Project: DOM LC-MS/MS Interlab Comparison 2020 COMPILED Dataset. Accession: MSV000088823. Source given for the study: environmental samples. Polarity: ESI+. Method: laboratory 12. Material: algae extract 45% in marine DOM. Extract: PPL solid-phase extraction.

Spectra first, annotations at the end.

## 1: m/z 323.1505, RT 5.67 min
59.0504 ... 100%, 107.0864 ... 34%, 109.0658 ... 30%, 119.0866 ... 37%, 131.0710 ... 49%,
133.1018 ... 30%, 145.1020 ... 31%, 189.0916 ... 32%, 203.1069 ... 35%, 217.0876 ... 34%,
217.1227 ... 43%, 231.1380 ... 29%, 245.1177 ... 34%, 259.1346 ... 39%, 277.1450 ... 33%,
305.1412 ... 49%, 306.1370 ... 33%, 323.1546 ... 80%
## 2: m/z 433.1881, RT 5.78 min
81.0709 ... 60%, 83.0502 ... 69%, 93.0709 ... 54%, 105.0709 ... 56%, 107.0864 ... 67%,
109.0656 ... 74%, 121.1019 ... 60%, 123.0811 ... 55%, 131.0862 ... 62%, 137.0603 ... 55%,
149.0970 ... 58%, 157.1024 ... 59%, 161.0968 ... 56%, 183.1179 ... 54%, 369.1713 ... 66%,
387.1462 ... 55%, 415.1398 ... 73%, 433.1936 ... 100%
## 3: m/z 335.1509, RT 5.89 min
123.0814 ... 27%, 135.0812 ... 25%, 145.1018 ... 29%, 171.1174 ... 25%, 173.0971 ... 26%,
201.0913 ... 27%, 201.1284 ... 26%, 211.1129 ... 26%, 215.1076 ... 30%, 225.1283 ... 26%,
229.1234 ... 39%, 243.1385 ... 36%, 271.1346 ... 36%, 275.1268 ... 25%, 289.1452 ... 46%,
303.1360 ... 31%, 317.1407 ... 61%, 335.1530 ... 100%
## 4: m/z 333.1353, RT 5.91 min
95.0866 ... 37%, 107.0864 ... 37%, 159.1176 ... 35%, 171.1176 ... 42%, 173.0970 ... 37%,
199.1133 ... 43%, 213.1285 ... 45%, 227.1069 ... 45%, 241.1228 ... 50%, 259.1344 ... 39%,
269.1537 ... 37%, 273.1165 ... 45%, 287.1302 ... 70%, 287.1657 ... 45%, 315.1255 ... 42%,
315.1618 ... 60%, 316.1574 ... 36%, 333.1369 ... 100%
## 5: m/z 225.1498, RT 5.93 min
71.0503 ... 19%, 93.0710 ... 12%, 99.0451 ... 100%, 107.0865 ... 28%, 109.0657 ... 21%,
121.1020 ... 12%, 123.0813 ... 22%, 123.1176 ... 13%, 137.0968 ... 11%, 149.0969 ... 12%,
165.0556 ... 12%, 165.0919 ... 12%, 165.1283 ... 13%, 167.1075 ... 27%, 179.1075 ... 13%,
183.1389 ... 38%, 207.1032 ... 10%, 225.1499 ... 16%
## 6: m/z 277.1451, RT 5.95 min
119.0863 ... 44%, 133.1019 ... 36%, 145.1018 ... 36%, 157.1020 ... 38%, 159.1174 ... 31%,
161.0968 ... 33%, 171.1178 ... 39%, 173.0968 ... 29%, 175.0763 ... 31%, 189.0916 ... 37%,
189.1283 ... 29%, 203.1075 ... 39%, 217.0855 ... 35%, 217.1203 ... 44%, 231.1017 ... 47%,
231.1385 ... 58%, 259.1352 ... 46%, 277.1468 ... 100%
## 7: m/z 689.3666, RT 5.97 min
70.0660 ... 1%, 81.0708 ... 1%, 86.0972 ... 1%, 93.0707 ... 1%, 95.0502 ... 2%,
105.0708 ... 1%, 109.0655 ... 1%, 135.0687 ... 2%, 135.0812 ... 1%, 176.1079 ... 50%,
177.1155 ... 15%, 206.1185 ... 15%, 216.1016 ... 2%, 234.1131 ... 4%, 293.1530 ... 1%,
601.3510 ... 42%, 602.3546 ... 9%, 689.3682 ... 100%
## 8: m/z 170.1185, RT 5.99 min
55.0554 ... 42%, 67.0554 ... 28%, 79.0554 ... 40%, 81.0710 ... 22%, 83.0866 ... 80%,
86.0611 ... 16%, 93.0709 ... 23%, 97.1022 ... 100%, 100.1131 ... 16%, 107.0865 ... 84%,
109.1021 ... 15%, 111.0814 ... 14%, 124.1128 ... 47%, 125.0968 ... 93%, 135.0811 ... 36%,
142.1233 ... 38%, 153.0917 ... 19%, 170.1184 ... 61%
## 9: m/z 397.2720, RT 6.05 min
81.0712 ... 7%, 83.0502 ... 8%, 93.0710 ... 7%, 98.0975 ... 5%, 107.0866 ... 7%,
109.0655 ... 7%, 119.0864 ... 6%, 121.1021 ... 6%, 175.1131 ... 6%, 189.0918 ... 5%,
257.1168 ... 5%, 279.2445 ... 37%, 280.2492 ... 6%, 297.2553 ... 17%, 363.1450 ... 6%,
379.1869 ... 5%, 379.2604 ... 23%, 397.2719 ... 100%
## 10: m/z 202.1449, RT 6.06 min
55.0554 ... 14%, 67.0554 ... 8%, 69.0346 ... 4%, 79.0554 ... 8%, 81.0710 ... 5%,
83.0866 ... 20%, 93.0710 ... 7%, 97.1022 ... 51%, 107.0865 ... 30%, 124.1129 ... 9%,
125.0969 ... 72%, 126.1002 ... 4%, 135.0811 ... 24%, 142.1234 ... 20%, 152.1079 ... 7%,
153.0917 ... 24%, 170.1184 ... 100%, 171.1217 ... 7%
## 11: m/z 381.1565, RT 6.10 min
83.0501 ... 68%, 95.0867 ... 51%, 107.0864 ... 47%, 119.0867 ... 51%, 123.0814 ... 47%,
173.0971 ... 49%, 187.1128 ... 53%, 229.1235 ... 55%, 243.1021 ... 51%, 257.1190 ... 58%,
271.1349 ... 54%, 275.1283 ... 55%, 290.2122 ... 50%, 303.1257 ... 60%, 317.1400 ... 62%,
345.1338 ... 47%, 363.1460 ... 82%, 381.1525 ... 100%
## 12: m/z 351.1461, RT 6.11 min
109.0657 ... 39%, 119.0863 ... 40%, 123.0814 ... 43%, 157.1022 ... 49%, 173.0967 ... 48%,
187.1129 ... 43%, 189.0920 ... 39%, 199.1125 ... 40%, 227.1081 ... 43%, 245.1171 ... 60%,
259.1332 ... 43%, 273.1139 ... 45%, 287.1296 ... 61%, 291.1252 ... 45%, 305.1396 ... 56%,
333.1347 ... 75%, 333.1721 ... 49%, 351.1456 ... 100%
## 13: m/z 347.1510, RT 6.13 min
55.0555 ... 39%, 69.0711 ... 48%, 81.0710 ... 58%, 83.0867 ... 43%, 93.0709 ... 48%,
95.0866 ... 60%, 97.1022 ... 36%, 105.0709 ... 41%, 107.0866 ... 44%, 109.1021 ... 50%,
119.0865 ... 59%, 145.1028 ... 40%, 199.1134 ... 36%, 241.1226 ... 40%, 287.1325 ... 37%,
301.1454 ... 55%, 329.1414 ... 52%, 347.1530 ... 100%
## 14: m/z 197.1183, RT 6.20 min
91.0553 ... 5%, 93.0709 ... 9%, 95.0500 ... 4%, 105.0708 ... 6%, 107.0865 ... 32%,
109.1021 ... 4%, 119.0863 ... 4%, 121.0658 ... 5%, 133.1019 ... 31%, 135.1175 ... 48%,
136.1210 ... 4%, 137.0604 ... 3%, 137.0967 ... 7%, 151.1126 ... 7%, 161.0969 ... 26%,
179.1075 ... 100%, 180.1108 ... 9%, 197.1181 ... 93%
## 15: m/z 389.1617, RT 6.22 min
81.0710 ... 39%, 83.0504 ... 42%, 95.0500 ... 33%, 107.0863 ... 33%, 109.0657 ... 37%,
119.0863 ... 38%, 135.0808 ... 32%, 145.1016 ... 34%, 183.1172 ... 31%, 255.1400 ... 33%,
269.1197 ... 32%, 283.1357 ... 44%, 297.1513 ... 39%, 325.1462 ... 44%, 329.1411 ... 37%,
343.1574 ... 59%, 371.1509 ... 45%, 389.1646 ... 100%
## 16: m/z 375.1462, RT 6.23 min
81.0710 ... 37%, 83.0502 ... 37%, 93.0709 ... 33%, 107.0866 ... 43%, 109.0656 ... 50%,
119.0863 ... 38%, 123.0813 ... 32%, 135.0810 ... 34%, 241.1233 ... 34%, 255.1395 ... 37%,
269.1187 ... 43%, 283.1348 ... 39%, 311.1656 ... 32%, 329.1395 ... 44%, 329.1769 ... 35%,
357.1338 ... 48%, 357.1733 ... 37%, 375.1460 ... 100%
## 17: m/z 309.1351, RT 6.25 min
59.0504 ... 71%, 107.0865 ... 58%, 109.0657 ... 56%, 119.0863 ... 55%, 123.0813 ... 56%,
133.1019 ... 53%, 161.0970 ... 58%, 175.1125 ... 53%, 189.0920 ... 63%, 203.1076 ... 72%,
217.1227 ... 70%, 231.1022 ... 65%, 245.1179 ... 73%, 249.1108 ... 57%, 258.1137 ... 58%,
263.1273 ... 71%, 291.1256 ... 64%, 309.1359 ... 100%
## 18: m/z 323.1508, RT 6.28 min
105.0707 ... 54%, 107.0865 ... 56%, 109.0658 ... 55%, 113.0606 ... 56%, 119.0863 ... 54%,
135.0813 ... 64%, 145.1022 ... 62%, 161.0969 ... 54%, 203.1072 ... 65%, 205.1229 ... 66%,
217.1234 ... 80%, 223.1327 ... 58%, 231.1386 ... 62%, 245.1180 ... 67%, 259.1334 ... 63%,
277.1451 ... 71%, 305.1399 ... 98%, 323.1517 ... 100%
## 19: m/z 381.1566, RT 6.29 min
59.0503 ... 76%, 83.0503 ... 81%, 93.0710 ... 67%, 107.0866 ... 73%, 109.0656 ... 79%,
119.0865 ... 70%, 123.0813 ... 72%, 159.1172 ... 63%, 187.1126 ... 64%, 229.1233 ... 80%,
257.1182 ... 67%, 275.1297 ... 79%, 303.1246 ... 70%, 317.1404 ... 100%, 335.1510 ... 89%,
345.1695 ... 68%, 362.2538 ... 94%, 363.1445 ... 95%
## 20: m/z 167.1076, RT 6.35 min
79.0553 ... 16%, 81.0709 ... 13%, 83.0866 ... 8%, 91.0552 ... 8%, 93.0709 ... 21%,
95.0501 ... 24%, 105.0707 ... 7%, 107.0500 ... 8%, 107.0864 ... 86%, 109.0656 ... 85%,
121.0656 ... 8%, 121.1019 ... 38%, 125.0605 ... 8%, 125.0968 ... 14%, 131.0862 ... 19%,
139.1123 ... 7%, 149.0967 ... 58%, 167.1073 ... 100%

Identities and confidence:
1 (323.1505): Not annotated.
2 (433.1881): C23H29O8+; most likely C23H28O8 as [M+H]+. No structure assigned.
Annotated peaks: 387.1462 = C21H23O7+ (C2H6O lost) | 369.1713 = C22H25O5+ (CH2O2 + H2O lost) | 183.1179 = C14H15+ | 161.0968 = C11H13O+ | 157.1024 = C12H13+ | 149.0970 = C10H13O+ | 137.0603 = C8H9O2+ | 131.0862 = C10H11+ | 109.0656 = C7H9O+ | 107.0864 = C8H11+ | 105.0709 = C8H9+ | 93.0709 = C7H9+ | 83.0502 = C5H7O+ | 81.0709 = C6H9+
3 (335.1509): The ion is C18H23O6+.
Annotated peaks: 335.1530 = precursor | 317.1407 = C18H21O5+ (H2O lost) | 289.1452 = C17H21O4+ (CH2O2 lost) | 271.1346 = C17H19O3+ (CH2O2 + H2O lost) | 243.1385 = C16H19O2+ (C2H4O4 lost) | 229.1234 = C15H17O2+ | 225.1283 = C16H17O+ | 215.1076 = C14H15O2+ | 211.1129 = C15H15O+ | 201.1284 = C14H17O+ | 201.0913 = C13H13O2+ | 173.0971 = C12H13O+ | 171.1174 = C13H15+ | 145.1018 = C11H13+
4 (333.1353): The ion is C18H21O6+.
Annotated peaks: 333.1369 = precursor | 315.1255 = C18H19O5+ (H2O lost) | 287.1302 = C17H19O4+ (CH2O2 lost) | 259.1344 = C16H19O3+ (C2H2O3 lost) | 241.1228 = C16H17O2+ (C2H4O4 lost) | 227.1069 = C15H15O2+ | 213.1285 = C15H17O+ | 199.1133 = C14H15O+ | 173.0970 = C12H13O+ | 171.1176 = C13H15+ | 159.1176 = C12H15+ | 107.0864 = C8H11+ | 95.0866 = C7H11+
5 (225.1498): The ion is C13H21O3+.
Annotated peaks: 225.1499 = precursor | 183.1389 = C11H19O2+ (C2H2O lost) | 179.1075 = C11H15O2+ (C2H6O lost) | 167.1075 = C10H15O2+ (C3H6O lost) | 165.1283 = C11H17O+ (C2H4O2 lost) | 165.0919 = C10H13O2+ (C3H8O lost) | 149.0969 = C10H13O+ (C3H8O2 lost) | 137.0968 = C9H13O+ (C4H8O2 lost) | 123.1176 = C9H15+ | 109.0657 = C7H9O+ | 107.0865 = C8H11+ | 99.0451 = C5H7O2+ | 93.0710 = C7H9+ | 71.0503 = C4H7O+
6 (277.1451): The ion is C16H21O4+.
Annotated peaks: 277.1468 = precursor | 259.1352 = C16H19O3+ (H2O lost) | 231.1385 = C15H19O2+ (CH2O2 lost) | 231.1017 = C14H15O3+ (C2H6O lost) | 203.1075 = C13H15O2+ (C3H6O2 lost) | 189.1283 = C13H17O+ (C3H4O3 lost) | 189.0916 = C12H13O2+ (C4H8O2 lost) | 175.0763 = C11H11O2+ | 173.0968 = C12H13O+ | 171.1178 = C13H15+ | 161.0968 = C11H13O+ | 159.1174 = C12H15+ | 157.1020 = C12H13+ | 145.1018 = C11H13+ | 119.0863 = C9H11+
7 (689.3666): No annotation.
8 (170.1185): The ion is C9H16NO2+.
Annotated peaks: 170.1184 = precursor | 153.0917 = C9H13O2+ (NH3 lost) | 142.1233 = C8H16NO+ (CO lost) | 125.0968 = C8H13O+ (CH3NO lost) | 124.1128 = C8H14N+ (CH2O2 lost) | 111.0814 = C7H11O+ (C2H5NO lost) | 109.1021 = C8H13+ (CH3NO2 lost) | 107.0865 = C8H11+ (CH5NO2 lost) | 100.1131 = C6H14N+ (C3H2O2 lost) | 97.1022 = C7H13+ (C2H3NO2 lost) | 93.0709 = C7H9+ (C2H7NO2 lost) | 86.0611 = C4H8NO+ (C5H8O lost) | 83.0866 = C6H11+ (C3H5NO2 lost) | 81.0710 = C6H9+ (C3H7NO2 lost) | 79.0554 = C6H7+ (C3H9NO2 lost) | 67.0554 = C5H7+ | 55.0554 = C4H7+
9 (397.2720): Tentative composition C21H37N2O5+.
Annotated peaks: 397.2719 = precursor | 379.2604 = C21H35N2O4+ (H2O lost) | 297.2553 = C17H33N2O2+ | 279.2445 = C17H31N2O+ | 189.0918 = C12H13O2+ | 175.1131 = C12H15O+ | 119.0864 = C9H11+ | 109.0655 = C7H9O+ | 107.0866 = C8H11+ | 98.0975 = C6H12N+ | 93.0710 = C7H9+ | 83.0502 = C5H7O+ | 81.0712 = C6H9+
10 (202.1449): C10H20NO3+; most likely C10H19NO3 as [M+H]+. No structure assigned. Class: Fatty Acyls.
Annotated peaks: 170.1184 = C9H16NO2+ (CH4O lost) | 153.0917 = C9H13O2+ (CH7NO lost) | 152.1079 = C9H14NO+ (CH6O2 lost) | 142.1234 = C8H16NO+ (C2H4O2 lost) | 125.0969 = C8H13O+ (C2H7NO2 lost) | 124.1129 = C8H14N+ (C2H6O3 lost) | 107.0865 = C8H11+ (C2H9NO3 lost) | 97.1022 = C7H13+ | 93.0710 = C7H9+ | 83.0866 = C6H11+ | 81.0710 = C6H9+ | 79.0554 = C6H7+ | 67.0554 = C5H7+ | 55.0554 = C4H7+
Candidates for C10H19NO3 [M+H]+, with the chance of each: methyl 9-amino-9-oxononanoate, COC(=O)CCCCCCCC(N)=O 42% | 10-amino-10-oxodecanoic acid, NC(=O)CCCCCCCCC(=O)O 3% | 8-amino-3,6-dimethyl-8-oxooctanoic acid, CC(CCC(C)CC(=O)O)CC(N)=O 3% | other 52%
11 (381.1565): Unknown.
12 (351.1461): C18H23O7+; most likely C18H22O7 as [M+H]+. No structure assigned.
Annotated peaks: 351.1456 = precursor | 333.1347 = C18H21O6+ (H2O lost) | 305.1396 = C17H21O5+ (CH2O2 lost) | 291.1252 = C16H19O5+ (C2H4O2 lost) | 287.1296 = C17H19O4+ (CH2O2 + H2O lost) | 273.1139 = C16H17O4+ (C2H6O3 lost) | 259.1332 = C16H19O3+ (C2H4O4 lost) | 227.1081 = C15H15O2+ | 199.1125 = C14H15O+ | 189.0920 = C12H13O2+ | 187.1129 = C13H15O+ | 173.0967 = C12H13O+ | 157.1022 = C12H13+ | 119.0863 = C9H11+ | 109.0657 = C7H9O+
Candidates for C18H22O7 [M+H]+, with the chance of each: CC1C(=O)OC2CC34C5CC(C(C)(C)C)C3C(=O)OC4(C(=O)O5)C21O 8% | CC(O)C1OC(=O)C=C2C3(C)C(O)CCC4(C)C(=O)OC(C43)C3OC213 3% | other 89%
13 (347.1510): The ion is C19H23O6+.
Annotated peaks: 347.1530 = precursor | 329.1414 = C19H21O5+ (H2O lost) | 301.1454 = C18H21O4+ (CH2O2 lost) | 241.1226 = C16H17O2+ | 199.1134 = C14H15O+ | 145.1028 = C11H13+ | 119.0865 = C9H11+ | 109.1021 = C8H13+ | 107.0866 = C8H11+ | 105.0709 = C8H9+ | 97.1022 = C7H13+ | 95.0866 = C7H11+ | 93.0709 = C7H9+ | 83.0867 = C6H11+ | 81.0710 = C6H9+ | 69.0711 = C5H9+ | 55.0555 = C4H7+
14 (197.1183): Loliolide, C11H16O3, [M+H]+, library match (level 2). SMILES OC1CC(C)(C)C2=CC(=O)OC2(C)C1. (Benzofurans).
Annotated peaks: 197.1181 = precursor | 179.1075 = C11H15O2+ (H2O lost) | 161.0969 = C11H13O+ (2 H2O lost) | 151.1126 = C10H15O+ (CH2O2 lost) | 137.0967 = C9H13O+ (C2H4O2 lost) | 137.0604 = C8H9O2+ (C3H8O lost) | 135.1175 = C10H15+ (CH2O3 lost) | 121.0658 = C8H9O+ (C3H8O2 lost) | 119.0863 = C9H11+ (C2H6O3 lost) | 109.1021 = C8H13+ (C3H4O3 lost) | 107.0865 = C8H11+ (C3H6O3 lost) | 105.0708 = C8H9+ (C3H8O3 lost) | 95.0500 = C6H7O+ | 93.0709 = C7H9+ | 91.0553 = C7H7+
15 (389.1617): C21H25O7+; most likely C21H24O7 as [M+H]+. No structure assigned.
Annotated peaks: 389.1646 = precursor | 371.1509 = C21H23O6+ (H2O lost) | 343.1574 = C20H23O5+ (CH2O2 lost) | 329.1411 = C19H21O5+ (C2H4O2 lost) | 325.1462 = C20H21O4+ (CH2O2 + H2O lost) | 297.1513 = C19H21O3+ (C2H4O4 lost) | 283.1357 = C18H19O3+ | 269.1197 = C17H17O3+ | 255.1400 = C17H19O2+ | 183.1172 = C14H15+ | 145.1016 = C11H13+ | 119.0863 = C9H11+ | 109.0657 = C7H9O+ | 107.0863 = C8H11+ | 95.0500 = C6H7O+ | 83.0504 = C5H7O+ | 81.0710 = C6H9+
16 (375.1462): C20H23O7+; most likely C20H22O7 as [M+H]+. No structure assigned.
Annotated peaks: 375.1460 = precursor | 357.1338 = C20H21O6+ (H2O lost) | 329.1395 = C19H21O5+ (CH2O2 lost) | 283.1348 = C18H19O3+ (C2H4O4 lost) | 269.1187 = C17H17O3+ | 255.1395 = C17H19O2+ | 241.1233 = C16H17O2+ | 119.0863 = C9H11+ | 109.0656 = C7H9O+ | 107.0866 = C8H11+ | 93.0709 = C7H9+ | 83.0502 = C5H7O+ | 81.0710 = C6H9+
17 (309.1351): C16H21O6+; most likely C16H20O6 as [M+H]+. No structure assigned.
Annotated peaks: 309.1359 = precursor | 291.1256 = C16H19O5+ (H2O lost) | 245.1179 = C15H17O3+ (CH2O2 + H2O lost) | 231.1022 = C14H15O3+ (C2H6O3 lost) | 217.1227 = C14H17O2+ (C2H4O4 lost) | 203.1076 = C13H15O2+ | 189.0920 = C12H13O2+ | 175.1125 = C12H15O+ | 161.0970 = C11H13O+ | 119.0863 = C9H11+ | 109.0657 = C7H9O+ | 107.0865 = C8H11+ | 59.0504 = C3H7O+
18 (323.1508): C17H23O6+; most likely C17H22O6 as [M+H]+. No structure assigned.
Annotated peaks: 323.1517 = precursor | 305.1399 = C17H21O5+ (H2O lost) | 277.1451 = C16H21O4+ (CH2O2 lost) | 259.1334 = C16H19O3+ (CH2O2 + H2O lost) | 245.1180 = C15H17O3+ (C2H6O3 lost) | 231.1386 = C15H19O2+ (C2H4O4 lost) | 217.1234 = C14H17O2+ | 205.1229 = C13H17O2+ | 203.1072 = C13H15O2+ | 161.0969 = C11H13O+ | 145.1022 = C11H13+ | 119.0863 = C9H11+ | 113.0606 = C6H9O2+ | 109.0658 = C7H9O+ | 107.0865 = C8H11+ | 105.0707 = C8H9+
19 (381.1566): C19H25O8+; most likely C19H24O8 as [M+H]+. No structure assigned.
Annotated peaks: 363.1445 = C19H23O7+ (H2O lost) | 335.1510 = C18H23O6+ (CH2O2 lost) | 317.1404 = C18H21O5+ (CH2O2 + H2O lost) | 303.1246 = C17H19O5+ (C2H6O3 lost) | 275.1297 = C16H19O4+ | 257.1182 = C16H17O3+ | 229.1233 = C15H17O2+ | 187.1126 = C13H15O+ | 159.1172 = C12H15+ | 119.0865 = C9H11+ | 109.0656 = C7H9O+ | 107.0866 = C8H11+ | 93.0710 = C7H9+ | 83.0503 = C5H7O+ | 59.0503 = C3H7O+
20 (167.1076): The ion is C10H15O2+.
Annotated peaks: 167.1073 = precursor | 149.0967 = C10H13O+ (H2O lost) | 139.1123 = C9H15O+ (CO lost) | 131.0862 = C10H11+ (2 H2O lost) | 125.0968 = C8H13O+ (C2H2O lost) | 125.0605 = C7H9O2+ (C3H6 lost) | 121.0656 = C8H9O+ (C2H6O lost) | 109.0656 = C7H9O+ (C3H6O lost) | 107.0864 = C8H11+ (C2H4O2 lost) | 107.0500 = C7H7O+ (C3H8O lost) | 105.0707 = C8H9+ (C2H6O2 lost) | 95.0501 = C6H7O+ (C4H8O lost) | 93.0709 = C7H9+ (C3H6O2 lost) | 91.0552 = C7H7+ (C3H8O2 lost) | 83.0866 = C6H11+ (C4H4O2 lost) | 81.0709 = C6H9+ (C4H6O2 lost) | 79.0553 = C6H7+ (C4H8O2 lost)
